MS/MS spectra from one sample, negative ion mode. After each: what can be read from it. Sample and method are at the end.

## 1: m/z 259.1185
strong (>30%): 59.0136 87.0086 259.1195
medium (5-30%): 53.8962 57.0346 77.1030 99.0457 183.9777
Composition C12H19O6-; not identified further. Elutes at 26.6 min. CE 30.
Annotated peaks: 57.0346 C3H5O-; 59.0136 C2H3O2-; 87.0086 C3H3O3-; 99.0457 C5H7O2-; 259.1195 C12H19O6- (precursor)

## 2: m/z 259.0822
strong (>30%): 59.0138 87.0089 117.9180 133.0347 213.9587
Composition C11H15O7-; not identified further. Elutes at 26.6 min. CE 30.
Annotated peaks: 59.0138 C2H3O2-; 87.0089 C3H3O3-

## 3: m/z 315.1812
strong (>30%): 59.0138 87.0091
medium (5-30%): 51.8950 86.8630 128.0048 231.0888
Composition C16H27O6-; not identified further. Elutes at 26.7 min. CE 30.
Annotated peaks: 59.0138 C2H3O2-; 87.0091 C3H3O3-

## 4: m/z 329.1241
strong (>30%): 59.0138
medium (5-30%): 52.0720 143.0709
Composition C15H21O8-; not identified further. Elutes at 26.7 min. CE 30.
Annotated peaks: 59.0138 C2H3O2-; 143.0709 C7H11O3-

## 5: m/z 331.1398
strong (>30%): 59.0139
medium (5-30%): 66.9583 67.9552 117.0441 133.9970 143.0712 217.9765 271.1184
Composition C15H23O8-; not identified further. Elutes at 26.6 min. CE 30.
Annotated peaks: 59.0139 C2H3O2-; 143.0712 C7H11O3-; 271.1184 C13H19O6-

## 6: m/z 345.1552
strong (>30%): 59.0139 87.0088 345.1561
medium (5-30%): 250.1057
Composition C16H25O8-; not identified further. Elutes at 26.6 min. CE 30.
Annotated peaks: 59.0139 C2H3O2-; 87.0088 C3H3O3-; 345.1561 C16H25O8- (precursor)

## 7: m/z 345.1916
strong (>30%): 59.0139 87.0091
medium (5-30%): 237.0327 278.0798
Composition C17H29O7-; not identified further. Elutes at 26.7 min. CE 30.
Annotated peaks: 59.0139 C2H3O2-; 87.0091 C3H3O3-

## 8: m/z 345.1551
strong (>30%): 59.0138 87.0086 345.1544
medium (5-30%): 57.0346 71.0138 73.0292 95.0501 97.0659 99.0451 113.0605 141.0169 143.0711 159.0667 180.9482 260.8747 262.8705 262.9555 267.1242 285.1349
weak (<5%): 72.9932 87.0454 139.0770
Ion formula probably C16H25O8-. Elutes at 26.5 min. CE 30.
Annotated peaks: 57.0346 C3H5O-; 59.0138 C2H3O2-; 71.0138 C3H3O2-; 72.9932 C2HO3-; 73.0292 C3H5O2-; 87.0086 C3H3O3-; 87.0454 C4H7O2-; 95.0501 C6H7O-; 97.0659 C6H9O-; 99.0451 C5H7O2-; 113.0605 C6H9O2-; 139.0770 C8H11O2-; 143.0711 C7H11O3-; 159.0667 C7H11O4-; 267.1242 C14H19O5-; 285.1349 C14H21O6-; 345.1544 C16H25O8- (precursor)

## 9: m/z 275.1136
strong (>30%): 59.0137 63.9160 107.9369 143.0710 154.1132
Composition C12H19O7-; not identified further. Elutes at 26.6 min. CE 30.
Annotated peaks: 59.0137 C2H3O2-; 143.0710 C7H11O3-

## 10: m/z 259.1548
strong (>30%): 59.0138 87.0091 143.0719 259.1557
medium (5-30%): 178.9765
Composition C13H23O5-; not identified further. Elutes at 26.7 min. CE 30.
Annotated peaks: 59.0138 C2H3O2-; 87.0091 C3H3O3-; 143.0719 C7H11O3-; 259.1557 C13H23O5- (precursor)

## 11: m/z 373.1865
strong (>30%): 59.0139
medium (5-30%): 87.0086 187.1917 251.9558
Composition C18H29O8-; not identified further. Elutes at 26.7 min. CE 30.
Annotated peaks: 59.0139 C2H3O2-; 87.0086 C3H3O3-

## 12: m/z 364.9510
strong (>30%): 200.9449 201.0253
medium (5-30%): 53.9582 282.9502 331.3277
Unassigned. Elutes at 26.5 min. CE 30.

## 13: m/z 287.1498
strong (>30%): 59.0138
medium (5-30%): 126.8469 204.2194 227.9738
Composition C14H23O6-; not identified further. Elutes at 26.6 min. CE 30.
Annotated peaks: 59.0138 C2H3O2-

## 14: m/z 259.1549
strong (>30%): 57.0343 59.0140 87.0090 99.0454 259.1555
Composition C13H23O5-; not identified further. Elutes at 26.6 min. CE 30.
Annotated peaks: 57.0343 C3H5O-; 59.0140 C2H3O2-; 87.0090 C3H3O3-; 99.0454 C5H7O2-; 259.1555 C13H23O5- (precursor)

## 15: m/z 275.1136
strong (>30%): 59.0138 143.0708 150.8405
Composition C12H19O7-; not identified further. Elutes at 26.7 min. CE 30.
Annotated peaks: 59.0138 C2H3O2-; 143.0708 C7H11O3-

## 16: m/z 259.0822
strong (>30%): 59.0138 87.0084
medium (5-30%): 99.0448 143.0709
Composition C11H15O7-; not identified further. Elutes at 26.7 min. CE 30.
Annotated peaks: 59.0138 C2H3O2-; 87.0084 C3H3O3-; 99.0448 C5H7O2-; 143.0709 C7H11O3-

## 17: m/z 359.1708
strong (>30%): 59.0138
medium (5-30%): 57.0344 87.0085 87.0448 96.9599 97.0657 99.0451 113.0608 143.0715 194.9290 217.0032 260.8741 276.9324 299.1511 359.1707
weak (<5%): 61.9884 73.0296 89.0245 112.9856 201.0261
Composition C17H27O8-; not identified further. Elutes at 26.6 min. CE 30.
Annotated peaks: 57.0344 C3H5O-; 59.0138 C2H3O2-; 73.0296 C3H5O2-; 87.0085 C3H3O3-; 87.0448 C4H7O2-; 89.0245 C3H5O3-; 97.0657 C6H9O-; 99.0451 C5H7O2-; 113.0608 C6H9O2-; 143.0715 C7H11O3-; 359.1707 C17H27O8- (precursor)

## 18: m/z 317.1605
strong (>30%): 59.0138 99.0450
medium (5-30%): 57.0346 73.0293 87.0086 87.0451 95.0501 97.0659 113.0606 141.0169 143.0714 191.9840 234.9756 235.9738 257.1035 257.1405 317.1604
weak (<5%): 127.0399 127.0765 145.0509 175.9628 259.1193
Ion formula probably C15H25O7-. Elutes at 26.7 min. CE 30.
Annotated peaks: 57.0346 C3H5O-; 59.0138 C2H3O2-; 73.0293 C3H5O2-; 87.0086 C3H3O3-; 87.0451 C4H7O2-; 95.0501 C6H7O-; 97.0659 C6H9O-; 99.0450 C5H7O2-; 113.0606 C6H9O2-; 127.0399 C6H7O3-; 127.0765 C7H11O2-; 143.0714 C7H11O3-; 145.0509 C6H9O4-; 257.1035 C12H17O6-; 259.1193 C12H19O6-; 317.1604 C15H25O7- (precursor)

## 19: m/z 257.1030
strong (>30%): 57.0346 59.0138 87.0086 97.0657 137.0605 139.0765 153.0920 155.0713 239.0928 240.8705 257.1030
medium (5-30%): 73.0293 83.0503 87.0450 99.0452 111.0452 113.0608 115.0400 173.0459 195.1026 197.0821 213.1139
Composition C12H17O6-; not identified further. Elutes at 26.6 min. CE 30.
Annotated peaks: 57.0346 C3H5O-; 59.0138 C2H3O2-; 73.0293 C3H5O2-; 83.0503 C5H7O-; 87.0086 C3H3O3-; 87.0450 C4H7O2-; 97.0657 C6H9O-; 99.0452 C5H7O2-; 111.0452 C6H7O2-; 113.0608 C6H9O2-; 115.0400 C5H7O3-; 137.0605 C8H9O2-; 139.0765 C8H11O2-; 153.0920 C9H13O2-; 155.0713 C8H11O3-; 173.0459 C7H9O5-; 195.1026 C11H15O3-; 197.0821 C10H13O4-; 213.1139 C11H17O4-; 239.0928 C12H15O5-; 257.1030 C12H17O6- (precursor)

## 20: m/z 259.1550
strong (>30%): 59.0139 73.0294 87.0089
Composition C13H23O5-; not identified further. Elutes at 26.5 min. CE 30.
Annotated peaks: 59.0139 C2H3O2-; 73.0294 C3H5O2-; 87.0089 C3H3O3-

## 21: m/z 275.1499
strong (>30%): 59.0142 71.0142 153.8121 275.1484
Composition C13H23O6-; not identified further. Elutes at 26.6 min. CE 30.
Annotated peaks: 59.0142 C2H3O2-; 71.0142 C3H3O2-; 275.1484 C13H23O6- (precursor)

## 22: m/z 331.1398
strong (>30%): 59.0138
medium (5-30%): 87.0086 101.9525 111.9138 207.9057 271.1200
Composition C15H23O8-; not identified further. Elutes at 26.7 min. CE 30.
Annotated peaks: 59.0138 C2H3O2-; 87.0086 C3H3O3-

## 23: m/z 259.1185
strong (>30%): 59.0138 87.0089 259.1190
Composition C12H19O6-; not identified further. Elutes at 26.7 min. CE 30.
Annotated peaks: 59.0138 C2H3O2-; 87.0089 C3H3O3-; 259.1190 C12H19O6- (precursor)

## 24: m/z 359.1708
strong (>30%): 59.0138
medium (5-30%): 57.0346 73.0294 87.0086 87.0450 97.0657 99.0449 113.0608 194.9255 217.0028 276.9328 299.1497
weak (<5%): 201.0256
Composition C17H27O8-; not identified further. Elutes at 26.7 min. CE 30.
Annotated peaks: 57.0346 C3H5O-; 59.0138 C2H3O2-; 73.0294 C3H5O2-; 87.0086 C3H3O3-; 87.0450 C4H7O2-; 97.0657 C6H9O-; 99.0449 C5H7O2-; 113.0608 C6H9O2-; 299.1497 C15H23O6-

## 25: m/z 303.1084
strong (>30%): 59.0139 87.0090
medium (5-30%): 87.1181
Composition C13H19O8-; not identified further. Elutes at 26.6 min. CE 30.
Annotated peaks: 59.0139 C2H3O2-; 87.0090 C3H3O3-; 87.1181 C6H15-

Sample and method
Organism or sample type: Caenorhabditis elegans
Instrument: Thermo Orbitrap ID-X Tribrid
Preparation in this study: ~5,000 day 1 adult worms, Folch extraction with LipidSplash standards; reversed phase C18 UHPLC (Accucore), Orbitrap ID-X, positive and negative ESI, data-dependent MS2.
Time: day 1 adult
Medium: NGM plates with OP50, 51 mM NaCl
Material: whole worms (day 1 adults)
Genotype: osm-8(dr170) mutant
Method: negative mode lipidomics, C18
Study: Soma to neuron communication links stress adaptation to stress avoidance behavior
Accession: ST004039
